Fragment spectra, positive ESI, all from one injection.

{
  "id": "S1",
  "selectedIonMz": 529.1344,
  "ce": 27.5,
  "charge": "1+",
  "data": [[69.034, 9, "C4H5O+"], [79.055, 5, "C6H7+"], [81.071, 6, "C6H9+"], [85.029, 7, "C4H5O2+"], [91.055, 7, "C7H7+"], [119.050, 7, "C8H7O+"], [119.086, 5, "C9H11+"], [121.029, 31, "C7H5O2+"], [209.008, 6, "C9H5O6+"], [283.060, 8, "C16H11O5+"], [295.060, 34, "C17H11O5+"], [307.060, 6, "C18H11O5+"], [309.040, 30, "C17H9O6+"], [309.076, 8, "C18H13O5+"], [311.055, 11, "C17H11O6+"], [321.076, 12, "C19H13O5+"], [323.056, 14, "C18H11O6+"], [325.071, 7, "C18H13O6+"], [327.052, 6], [333.076, 6, "C20H13O5+ loss of C6H12O7"], [335.055, 7, "C19H11O6+ loss of C7H14O6"], [337.072, 11, "C19H13O6+ loss of C7H12O6"], [339.050, 7, "C18H11O7+ loss of C8H14O5"], [347.057, 6, "C20H11O6+ loss of C6H14O6"], [349.071, 15, "C20H13O6+ loss of C6H12O6"], [361.070, 8], [365.065, 6, "C20H13O7+ loss of C6H12O5"], [377.064, 10], [379.082, 5, "C21H15O7+ loss of C5H10O5"], [409.092, 44, "C22H17O8+ loss of C4H8O4"], [421.093, 11, "C23H17O8+ loss of C3H8O4"], [439.102, 17, "C23H19O9+ loss of C3H6O3"], [463.103, 45, "C25H19O9+ loss of CH6O3"], [475.103, 16, "C26H19O9+ loss of 3 H2O"], [493.113, 100, "C26H21O10+ loss of 2 H2O"], [511.119, 7]]
}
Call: Level 4: C26H25O12+.

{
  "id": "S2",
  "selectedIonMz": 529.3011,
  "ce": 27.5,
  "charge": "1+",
  "data": [[55.019, 18, "C3H3O+"], [55.055, 20, "C4H7+"], [57.034, 17, "C3H5O+"], [61.029, 41, "C2H5O2+"], [67.055, 48, "C5H7+"], [69.034, 29, "C4H5O+"], [69.071, 30, "C5H9+"], [73.029, 25, "C3H5O2+"], [79.055, 45, "C6H7+"], [81.034, 24, "C5H5O+"], [81.071, 100, "C6H9+"], [83.086, 16, "C6H11+"], [85.029, 45, "C4H5O2+"], [91.040, 21, "C3H7O3+"], [91.055, 39, "C7H7+"], [93.071, 39, "C7H9+"], [95.086, 35, "C7H11+"], [97.029, 30, "C5H5O2+"], [97.065, 22, "C6H9O+"], [105.070, 42, "C8H9+"], [107.086, 25, "C8H11+"], [109.065, 23, "C7H9O+"], [109.102, 22, "C8H13+"], [119.086, 28, "C9H11+"], [121.102, 17, "C9H13+"], [127.039, 17, "C6H7O3+"], [131.086, 15, "C10H11+"], [133.102, 22, "C10H13+"], [147.117, 28, "C11H15+"], [149.096, 16, "C10H13O+"], [163.112, 15, "C11H15O+"], [257.190, 14, "C18H25O+"], [275.201, 79, "C18H27O2+"], [293.211, 26, "C18H29O3+"], [349.238, 24, "C21H33O4+ loss of C6H12O6"], [367.248, 53, "C21H35O5+ loss of C6H10O5"]]
}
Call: Ion formula C27H45O10+; adduct and structure open.
Structure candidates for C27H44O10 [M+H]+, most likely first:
  CCC=CCC1C(=O)C=CC1CCCCCCCC(=O)OCC(O)COC1OC(CO)C(O)C(O)C1O 0.11
  other 0.89

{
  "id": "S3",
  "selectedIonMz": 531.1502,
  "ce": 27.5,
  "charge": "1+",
  "data": [[69.034, 6, "C4H5O+"], [70.066, 7], [81.034, 4], [84.081, 4], [85.029, 5, "C4H5O2+"], [97.029, 15, "C5H5O2+"], [109.029, 7, "C6H5O2+"], [127.039, 9, "C6H7O3+"], [129.103, 4], [145.076, 11], [194.072, 5], [201.054, 4], [205.065, 10, "C15H9O+"], [207.065, 5, "C11H11O4+"], [219.081, 5, "C16H11O+"], [222.068, 17, "C15H10O2+•"], [233.060, 6, "C16H9O2+"], [234.068, 9], [235.076, 9, "C16H11O2+"], [237.091, 50, "C16H13O2+"], [245.045, 8, "C13H9O5+"], [247.076, 6, "C17H11O2+"], [250.062, 15, "C16H10O3+•"], [263.071, 11, "C17H11O3+"], [265.053, 4], [265.086, 85, "C17H13O3+"], [266.092, 4], [280.073, 3], [282.089, 8], [291.065, 18, "C18H11O4+"], [297.112, 48, "C18H17O4+"], [308.068, 7], [309.075, 3], [323.091, 51, "C19H15O5+"], [341.102, 100, "C19H17O6+ loss of C7H10O6"], [369.096, 4]]
}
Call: Likely formula C26H26O12 ([M+H]+, ion C26H27O12+).

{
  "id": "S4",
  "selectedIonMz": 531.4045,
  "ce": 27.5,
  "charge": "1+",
  "data": [[53.039, 7, "C4H5+"], [55.055, 34, "C4H7+"], [57.034, 7, "C3H5O+"], [67.055, 83, "C5H7+"], [69.071, 31, "C5H9+"], [71.050, 8, "C4H7O+"], [79.055, 55, "C6H7+"], [81.071, 100, "C6H9+"], [83.086, 18, "C6H11+"], [91.055, 41, "C7H7+"], [93.070, 53, "C7H9+"], [95.086, 93, "C7H11+"], [97.065, 12, "C6H9O+"], [105.070, 35, "C8H9+"], [107.086, 30, "C8H11+"], [109.101, 21, "C8H13+"], [117.070, 8, "C9H9+"], [119.086, 32, "C9H11+"], [121.101, 22, "C9H13+"], [131.086, 14, "C10H11+"], [133.101, 20, "C10H13+"], [135.117, 21, "C10H15+"], [137.132, 6, "C10H17+"], [145.101, 13, "C11H13+"], [147.117, 12, "C11H15+"], [149.133, 8, "C11H17+"], [159.117, 9, "C12H15+"], [161.133, 28, "C12H17+"], [173.133, 8, "C13H17+"], [179.143, 10, "C12H19O+"], [253.180, 24, "C15H25O3+"], [261.221, 9], [335.258, 12, "C21H35O3+ loss of C12H20O2"], [439.356, 6], [513.393, 10, "C33H53O4+ loss of H2O"], [531.405, 76, "precursor"]]
}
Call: Ion formula C33H55O5+; adduct and structure open.

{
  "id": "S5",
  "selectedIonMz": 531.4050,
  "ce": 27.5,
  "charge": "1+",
  "data": [[55.055, 32, "C4H7+"], [67.055, 81, "C5H7+"], [69.071, 34, "C5H9+"], [71.050, 9, "C4H7O+"], [79.055, 62, "C6H7+"], [81.071, 100, "C6H9+"], [83.050, 7, "C5H7O+"], [83.086, 20, "C6H11+"], [91.055, 46, "C7H7+"], [93.071, 60, "C7H9+"], [95.050, 7, "C6H7O+"], [95.086, 97, "C7H11+"], [97.065, 11, "C6H9O+"], [97.102, 7, "C7H13+"], [105.070, 35, "C8H9+"], [107.086, 30, "C8H11+"], [109.102, 26, "C8H13+"], [117.070, 9, "C9H9+"], [119.086, 34, "C9H11+"], [121.102, 30, "C9H13+"], [131.086, 20, "C10H11+"], [133.101, 27, "C10H13+"], [135.117, 21, "C10H15+"], [145.101, 15, "C11H13+"], [147.117, 12, "C11H15+"], [149.133, 10, "C11H17+"], [159.117, 9, "C12H15+"], [161.133, 29, "C12H17+"], [173.133, 8, "C13H17+"], [179.143, 10, "C12H19O+"], [253.180, 21, "C15H25O3+"], [261.222, 9, "C18H29O+"], [335.258, 9, "C21H35O3+ loss of C12H20O2"], [439.362, 8], [513.394, 10, "C33H53O4+ loss of H2O"], [531.405, 83, "precursor"]]
}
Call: Ion formula C33H55O5+; adduct and structure open.

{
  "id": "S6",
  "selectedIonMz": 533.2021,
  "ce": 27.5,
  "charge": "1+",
  "data": [[69.034, 6, "C4H5O+"], [79.055, 10, "C6H7+"], [85.029, 14, "C4H5O2+"], [91.055, 7, "C7H7+"], [97.029, 6, "C5H5O2+"], [105.070, 8, "C8H9+"], [107.050, 21, "C7H7O+"], [115.055, 5, "C9H7+"], [119.086, 4], [123.044, 6, "C7H7O2+"], [124.052, 5], [129.070, 6, "C10H9+"], [131.050, 5, "C9H7O+"], [133.065, 6, "C9H9O+"], [147.080, 4], [159.081, 5, "C11H11O+"], [161.060, 7, "C10H9O2+"], [167.070, 100, "C9H11O3+"], [175.076, 32, "C11H11O2+"], [187.075, 14, "C12H11O2+"], [191.070, 9, "C11H11O3+"], [193.086, 14, "C11H13O3+"], [199.075, 10, "C13H11O2+"], [218.073, 5], [231.081, 3], [233.096, 6, "C17H13O+"], [249.091, 5, "C17H13O2+"], [261.091, 6, "C18H13O2+"], [278.093, 4], [281.117, 4, "C18H17O3+"], [289.086, 7, "C19H13O3+"], [293.117, 5, "C19H17O3+"], [309.112, 6], [321.112, 14, "C20H17O4+"], [341.139, 14, "C20H21O5+ loss of C7H12O6"], [353.139, 19, "C21H21O5+ loss of C6H12O6"]]
}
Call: Ion formula C27H33O11+; adduct and structure open.

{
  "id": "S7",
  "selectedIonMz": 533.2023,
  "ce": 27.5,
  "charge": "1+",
  "data": [[69.034, 5, "C4H5O+"], [70.066, 6], [79.055, 8, "C6H7+"], [85.029, 12, "C4H5O2+"], [91.055, 12, "C7H7+"], [93.070, 5, "C7H9+"], [97.029, 5, "C5H5O2+"], [103.055, 5, "C8H7+"], [105.070, 16, "C8H9+"], [107.050, 16, "C7H7O+"], [115.055, 5, "C9H7+"], [119.049, 5, "C8H7O+"], [119.086, 6, "C9H11+"], [127.039, 6, "C6H7O3+"], [129.070, 6, "C10H9+"], [131.049, 6, "C9H7O+"], [131.086, 9, "C10H11+"], [133.065, 7, "C9H9O+"], [133.101, 50, "C10H13+"], [147.044, 5, "C9H7O2+"], [159.081, 8, "C11H11O+"], [161.060, 10, "C10H9O2+"], [167.070, 100, "C9H11O3+"], [173.133, 25, "C13H17+"], [175.076, 23, "C11H11O2+"], [187.076, 20, "C12H11O2+"], [191.070, 8, "C11H11O3+"], [191.143, 19, "C13H19O+"], [199.075, 11, "C13H11O2+"], [207.065, 7, "C11H11O4+"], [261.091, 6, "C18H13O2+"], [281.118, 6, "C18H17O3+"], [309.111, 7], [321.113, 9, "C20H17O4+"], [341.139, 20, "C20H21O5+ loss of C7H12O6"], [353.138, 9, "C21H21O5+ loss of C6H12O6"]]
}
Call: Ion formula C27H33O11+; adduct and structure open.

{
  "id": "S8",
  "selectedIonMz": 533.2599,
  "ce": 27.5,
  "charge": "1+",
  "data": [[69.034, 19, "C4H5O+"], [70.066, 9], [79.055, 14, "C6H7+"], [81.034, 11, "C5H5O+"], [81.071, 19, "C6H9+"], [85.029, 20, "C4H5O2+"], [91.055, 22, "C7H7+"], [93.071, 12, "C7H9+"], [97.029, 10, "C5H5O2+"], [105.070, 20, "C8H9+"], [107.050, 16, "C7H7O+"], [107.086, 25, "C8H11+"], [109.065, 13, "C7H9O+"], [109.102, 8, "C8H13+"], [119.049, 9, "C8H7O+"], [119.086, 11, "C9H11+"], [121.102, 14, "C9H13+"], [127.039, 11, "C6H7O3+"], [133.065, 11, "C9H9O+"], [133.101, 100, "C10H13+"], [135.081, 16, "C9H11O+"], [137.060, 9, "C8H9O2+"], [137.096, 73, "C9H13O+"], [147.044, 11, "C9H7O2+"], [149.133, 8, "C11H17+"], [161.060, 13, "C10H9O2+"], [167.071, 49, "C9H11O3+"], [175.076, 19, "C11H11O2+"], [177.056, 11, "C10H9O3+"], [191.070, 8, "C11H11O3+"], [191.143, 49, "C13H19O+"], [193.086, 15, "C11H13O3+"], [199.076, 12, "C13H11O2+"], [321.111, 10], [341.137, 9], [353.138, 10]]
}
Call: Likely formula C25H40O12 ([M+H]+, ion C25H41O12+). Class: Fatty Acyls.
Structure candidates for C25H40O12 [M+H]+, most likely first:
  CC1=CC(=O)CC(C)(C)C1C=CC(C)OC1OC(COC2OC(CO)C(O)C(O)C2O)C(O)C(O)C1O 0.08
  CC1=CC(=O)CC(C)(C)C1C=CC(C)OC1OC(CO)C(O)C(O)C1OC1OC(CO)C(O)C(O)C1O 0.06
  other 0.86

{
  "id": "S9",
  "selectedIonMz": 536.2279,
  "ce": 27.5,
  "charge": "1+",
  "data": [[55.055, 7, "C4H7+"], [58.996, 20, "C2H3S+"], [67.055, 8, "C5H7+"], [69.034, 5, "C4H5O+"], [70.066, 33, "C4H8N+"], [76.022, 100, "C2H6NS+"], [79.055, 8, "C6H7+"], [81.034, 28, "C5H5O+"], [81.071, 9, "C6H9+"], [83.050, 8, "C5H7O+"], [83.086, 8, "C6H11+"], [84.045, 27, "C4H6NO+"], [86.991, 5, "C3H3OS+"], [91.055, 14, "C7H7+"], [93.070, 7, "C7H9+"], [95.050, 9, "C6H7O+"], [105.070, 8, "C8H9+"], [116.017, 24, "C4H6NOS+"], [119.086, 8, "C9H11+"], [130.050, 15, "C5H8NO3+"], [142.033, 10, "C6H8NOS+"], [144.012, 15, "C5H6NO2S+"], [147.117, 7, "C11H15+"], [149.060, 4, "C9H9O2+"], [150.055, 10, "C8H8NO2+"], [157.101, 5, "C12H13+"], [162.022, 50, "C5H8NO3S+"], [170.027, 5, "C7H8NO2S+"], [175.112, 5, "C12H15O+"], [177.033, 6], [179.049, 98], [193.122, 17, "C12H17O2+"], [209.081, 7, "C11H13O4+"], [211.133, 29, "C12H19O3+"], [233.059, 22, "C8H13N2O4S+"], [308.091, 79, "C10H18N3O6S+"]]
}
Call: Likely formula C22H37N3O10S ([M+H]+, ion C22H38N3O10S+). Class: Carboxylic acids and derivatives.

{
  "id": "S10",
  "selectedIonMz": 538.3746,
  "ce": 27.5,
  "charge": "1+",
  "data": [[67.055, 4, "C5H7+"], [69.071, 3, "C5H9+"], [79.055, 5, "C6H7+"], [80.014, 3], [81.071, 5, "C6H9+"], [91.055, 3, "C7H7+"], [93.070, 3, "C7H9+"], [95.086, 3, "C7H11+"], [106.066, 6, "C7H8N+"], [107.086, 3], [109.102, 3, "C8H13+"], [116.050, 3], [134.060, 37, "C8H8NO+"], [136.076, 7, "C8H10NO+"], [137.084, 6], [152.071, 16, "C8H10NO2+"], [162.092, 3, "C10H12NO+"], [166.087, 2], [176.107, 3, "C11H14NO+"], [178.087, 14, "C10H12NO2+"], [179.094, 5], [180.066, 5, "C9H10NO3+"], [180.102, 11, "C10H14NO2+"], [188.107, 4, "C12H14NO+"], [202.123, 6, "C13H16NO+"], [204.102, 3], [206.081, 30, "C11H12NO3+"], [220.134, 4, "C13H18NO2+"], [224.092, 6, "C11H14NO4+"], [230.118, 4, "C14H16NO2+"], [280.154, 5, "C15H22NO4+"], [292.154, 7, "C16H22NO4+"], [484.343, 27, "C30H46NO4+ loss of 3 H2O"], [502.353, 65, "C30H48NO5+ loss of 2 H2O"], [520.364, 69, "C30H50NO6+ loss of H2O"], [538.374, 100, "precursor"]]
}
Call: Likely formula C30H51NO7 ([M+H]+, ion C30H52NO7+).

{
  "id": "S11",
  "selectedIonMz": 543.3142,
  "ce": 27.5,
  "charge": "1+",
  "data": [[55.055, 1, "C4H7+"], [69.034, 1, "C4H5O+"], [79.055, 1, "C6H7+"], [81.071, 1, "C6H9+"], [85.029, 1, "C4H5O2+"], [91.055, 1, "C7H7+"], [93.071, 1, "C7H9+"], [95.086, 1, "C7H11+"], [105.070, 1, "C8H9+"], [127.039, 1, "C6H7O3+"], [145.029, 1, "C9H5O2+"], [147.044, 1, "C9H7O2+"], [177.055, 1, "C10H9O3+"], [181.049, 1, "C9H9O4+"], [203.053, 3, "C6H12NaO6+"], [262.087, 1], [333.087, 1], [363.251, 10, "C20H36NaO4+ loss of C6H12O6"], [381.262, 1, "C20H38NaO5+ loss of C6H10O5"], [513.306, 1, "C25H46NaO9+ loss of CH2O"], [543.314, 100, "precursor"]]
}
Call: Likely formula C26H48O10 ([M+Na]+, ion C26H48NaO10+).

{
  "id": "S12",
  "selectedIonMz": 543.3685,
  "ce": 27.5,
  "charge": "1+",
  "data": [[53.040, 5, "C4H5+"], [55.055, 20, "C4H7+"], [67.055, 46, "C5H7+"], [69.071, 13, "C5H9+"], [79.055, 55, "C6H7+"], [81.034, 5, "C5H5O+"], [81.071, 42, "C6H9+"], [83.050, 6, "C5H7O+"], [83.086, 12, "C6H11+"], [91.055, 28, "C7H7+"], [93.071, 64, "C7H9+"], [95.050, 10, "C6H7O+"], [95.086, 49, "C7H11+"], [97.029, 4, "C5H5O2+"], [97.065, 4, "C6H9O+"], [105.070, 22, "C8H9+"], [107.050, 7, "C7H7O+"], [107.086, 42, "C8H11+"], [109.065, 5, "C7H9O+"], [109.102, 10, "C8H13+"], [117.070, 14, "C9H9+"], [119.086, 18, "C9H11+"], [121.065, 6, "C8H9O+"], [121.101, 23, "C9H13+"], [131.086, 10, "C10H11+"], [133.101, 10, "C10H13+"], [135.117, 51, "C10H15+"], [145.101, 30, "C11H13+"], [147.117, 5, "C11H15+"], [159.117, 5, "C12H15+"], [163.112, 54, "C11H15O+"], [181.122, 14, "C11H17O2+"], [227.128, 100, "C12H19O4+"], [261.222, 8, "C18H29O+"], [525.363, 4], [543.369, 73, "precursor"]]
}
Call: Ion formula C33H51O6+; adduct and structure open.

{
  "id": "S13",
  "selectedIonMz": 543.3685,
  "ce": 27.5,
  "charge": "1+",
  "data": [[53.040, 6, "C4H5+"], [55.019, 5, "C3H3O+"], [55.055, 17, "C4H7+"], [67.055, 48, "C5H7+"], [69.071, 15, "C5H9+"], [71.050, 5, "C4H7O+"], [79.055, 57, "C6H7+"], [81.071, 43, "C6H9+"], [83.050, 6, "C5H7O+"], [83.086, 12, "C6H11+"], [91.055, 30, "C7H7+"], [93.071, 63, "C7H9+"], [95.050, 11, "C6H7O+"], [95.086, 57, "C7H11+"], [97.029, 5, "C5H5O2+"], [105.070, 22, "C8H9+"], [107.050, 11, "C7H7O+"], [107.086, 43, "C8H11+"], [109.102, 11, "C8H13+"], [117.070, 17, "C9H9+"], [119.086, 19, "C9H11+"], [121.065, 7, "C8H9O+"], [121.101, 22, "C9H13+"], [131.086, 10, "C10H11+"], [133.101, 11, "C10H13+"], [135.117, 47, "C10H15+"], [145.101, 32, "C11H13+"], [147.117, 5, "C11H15+"], [149.132, 5, "C11H17+"], [159.117, 6, "C12H15+"], [163.112, 56, "C11H15O+"], [181.122, 14, "C11H17O2+"], [227.128, 100, "C12H19O4+"], [261.221, 9, "C18H29O+"], [525.356, 5], [543.369, 80, "precursor"]]
}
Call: Ion formula C33H51O6+; adduct and structure open.

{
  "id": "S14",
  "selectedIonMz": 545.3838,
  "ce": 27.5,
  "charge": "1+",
  "data": [[55.055, 39, "C4H7+"], [67.055, 66, "C5H7+"], [69.071, 19, "C5H9+"], [79.055, 51, "C6H7+"], [81.034, 25, "C5H5O+"], [81.071, 57, "C6H9+"], [83.086, 23, "C6H11+"], [91.055, 38, "C7H7+"], [93.071, 45, "C7H9+"], [95.050, 21, "C6H7O+"], [95.086, 51, "C7H11+"], [97.102, 21, "C7H13+"], [105.070, 37, "C8H9+"], [107.086, 29, "C8H11+"], [109.102, 25, "C8H13+"], [117.070, 15, "C9H9+"], [119.086, 31, "C9H11+"], [121.102, 18, "C9H13+"], [125.097, 19, "C8H13O+"], [131.086, 25, "C10H11+"], [133.101, 23, "C10H13+"], [135.117, 15, "C10H15+"], [145.101, 21, "C11H13+"], [147.117, 14, "C11H15+"], [157.101, 14, "C12H13+"], [159.117, 14, "C12H15+"], [189.113, 12, "C9H17O4+"], [227.128, 15, "C12H19O4+"], [261.222, 14, "C18H29O+"], [267.160, 24, "C15H23O4+"], [301.253, 23, "C21H33O+"], [335.258, 16, "C21H35O3+"], [453.337, 17, "C30H45O3+ loss of C3H8O3"], [471.348, 13, "C30H47O4+ loss of C3H6O2"], [527.374, 59, "C33H51O5+ loss of H2O"], [545.384, 100, "precursor"]]
}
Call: Ion formula C33H53O6+; adduct and structure open.

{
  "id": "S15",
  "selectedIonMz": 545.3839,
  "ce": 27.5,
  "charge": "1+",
  "data": [[55.055, 37, "C4H7+"], [67.055, 75, "C5H7+"], [69.071, 18, "C5H9+"], [79.055, 48, "C6H7+"], [81.034, 27, "C5H5O+"], [81.071, 73, "C6H9+"], [83.086, 18, "C6H11+"], [91.055, 38, "C7H7+"], [93.070, 44, "C7H9+"], [95.050, 22, "C6H7O+"], [95.086, 48, "C7H11+"], [97.102, 19, "C7H13+"], [105.070, 33, "C8H9+"], [107.086, 34, "C8H11+"], [109.102, 26, "C8H13+"], [117.070, 18, "C9H9+"], [119.086, 29, "C9H11+"], [121.101, 18, "C9H13+"], [125.096, 17, "C8H13O+"], [131.086, 25, "C10H11+"], [133.101, 23, "C10H13+"], [135.117, 14, "C10H15+"], [145.101, 21, "C11H13+"], [147.117, 16, "C11H15+"], [157.101, 12, "C12H13+"], [159.117, 15, "C12H15+"], [189.113, 12, "C9H17O4+"], [227.128, 18, "C12H19O4+"], [261.221, 13], [267.159, 20, "C15H23O4+"], [301.252, 21], [335.258, 15, "C21H35O3+"], [453.338, 18, "C30H45O3+ loss of C3H8O3"], [471.348, 13, "C30H47O4+ loss of C3H6O2"], [527.373, 60, "C33H51O5+ loss of H2O"], [545.384, 100, "precursor"]]
}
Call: Ion formula C33H53O6+; adduct and structure open.

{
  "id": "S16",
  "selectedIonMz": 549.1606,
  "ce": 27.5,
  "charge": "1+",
  "data": [[69.034, 26, "C4H5O+"], [121.029, 40, "C7H5O2+"], [203.034, 16], [207.138, 25], [294.052, 15, "C17H10O5+•"], [295.061, 46, "C17H11O5+"], [307.060, 41, "C18H11O5+"], [308.067, 17], [309.075, 22], [321.076, 51, "C19H13O5+"], [325.071, 52, "C18H13O6+"], [333.076, 24], [335.091, 15, "C20H15O5+"], [337.070, 49], [349.070, 40], [351.086, 21, "C20H15O6+ loss of C6H14O7"], [361.072, 23], [363.086, 28], [373.070, 15], [375.088, 22], [379.081, 42], [391.081, 47], [393.097, 29], [405.095, 19], [409.092, 57], [411.108, 28, "C22H19O8+ loss of C4H10O5"], [423.108, 15, "C23H19O8+ loss of C3H10O5"], [427.104, 31, "C22H19O9+ loss of C4H10O4"], [433.093, 19, "C24H17O8+ loss of C2H12O5"], [459.109, 18, "C26H19O8+ loss of H10O5"], [465.118, 35], [477.118, 34, "C26H21O9+ loss of H8O4"], [483.129, 31], [495.129, 100, "C26H23O10+ loss of 3 H2O"], [513.140, 65, "C26H25O11+ loss of 2 H2O"], [531.150, 18, "C26H27O12+ loss of H2O"]]
}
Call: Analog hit: Isoviolanthin | CC1OC(c2c(O)c(C3OC(CO)C(O)C(O)C3O)c3oc(-c4ccc(O)cc4)cc(=O)c3c2O)C(O)C(O)C1O | [M+H]+ | delta -30.0106 | -CH2O. That gives C26H28O13 ([M+H]+). Treat the relationship as a lead only. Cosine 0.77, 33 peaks.

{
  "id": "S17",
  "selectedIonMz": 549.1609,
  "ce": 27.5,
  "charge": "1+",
  "data": [[69.034, 28], [71.050, 17], [85.029, 24, "C4H5O2+"], [121.029, 54, "C7H5O2+"], [203.034, 18, "C11H7O4+"], [207.138, 30], [283.061, 36, "C16H11O5+"], [294.052, 18, "C17H10O5+•"], [295.060, 61, "C17H11O5+"], [307.060, 44, "C18H11O5+"], [309.076, 32, "C18H13O5+"], [313.071, 25], [321.076, 62, "C19H13O5+"], [325.071, 47, "C18H13O6+"], [333.076, 22], [337.071, 69, "C19H13O6+"], [349.070, 61], [351.086, 22], [361.071, 19], [363.087, 25], [367.081, 46], [375.087, 24], [379.081, 44], [391.081, 41], [393.097, 26], [403.105, 23], [405.097, 17], [409.092, 50], [411.108, 31, "C22H19O8+ loss of C4H10O5"], [427.103, 27, "C22H19O9+ loss of C4H10O4"], [459.110, 22], [465.117, 23, "C25H21O9+ loss of CH8O4"], [477.118, 33, "C26H21O9+ loss of H8O4"], [483.128, 23, "C25H23O10+ loss of CH6O3"], [495.129, 100, "C26H23O10+ loss of 3 H2O"], [513.140, 54, "C26H25O11+ loss of 2 H2O"]]
}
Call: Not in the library, but it fragments like Vicenin 2 (O=c1cc(-c2ccc(O)cc2)oc2c(C3OC(CO)C(O)C(O)C3O)c(O)c(C3OC(CO)C(O)C(O)C3O)c(O)c12) offset by -46.0055 = -CH2O2. Formula C26H28O13, [M+H]+. The scaffold is a hypothesis. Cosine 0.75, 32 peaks.

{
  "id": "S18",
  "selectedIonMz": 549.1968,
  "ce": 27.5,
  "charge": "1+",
  "data": [[69.034, 23, "C4H5O+"], [81.034, 8, "C5H5O+"], [85.029, 28, "C4H5O2+"], [97.029, 12, "C5H5O2+"], [167.070, 26, "C9H11O3+"], [218.073, 11, "C16H10O+•"], [219.082, 14, "C16H11O+"], [233.096, 9, "C17H13O+"], [234.068, 21, "C16H10O2+•"], [235.075, 14], [236.083, 7], [247.075, 18, "C17H11O2+"], [248.083, 11, "C17H12O2+•"], [249.091, 27, "C17H13O2+"], [260.083, 11, "C18H12O2+•"], [261.091, 12, "C18H13O2+"], [263.070, 12, "C17H11O3+"], [264.079, 20, "C17H12O3+•"], [265.085, 8, "C17H13O3+"], [277.086, 26, "C18H13O3+"], [279.066, 9, "C17H11O4+"], [279.102, 15, "C18H15O3+"], [293.081, 9, "C18H13O4+"], [307.096, 30, "C19H15O4+"], [309.112, 19, "C19H17O4+"], [311.091, 10, "C18H15O5+"], [321.112, 24, "C20H17O4+"], [324.098, 8], [337.106, 7], [339.123, 41, "C20H19O5+"], [351.124, 10, "C21H19O5+ loss of C6H14O7"], [357.133, 29, "C20H21O6+ loss of C7H12O6"], [369.133, 100, "C21H21O6+ loss of C6H12O6"], [371.149, 30, "C21H23O6+ loss of C6H10O6"], [387.144, 16, "C21H23O7+ loss of C6H10O5"], [549.197, 19, "precursor"]]
}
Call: Ion formula C27H33O12+; adduct and structure open.

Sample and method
Study organism: Phyllostachys edulis
Acquired on: Q Exactive
Project: Reference metabolome of Phyllostachys edulis, several tissues, redundant spectra removed
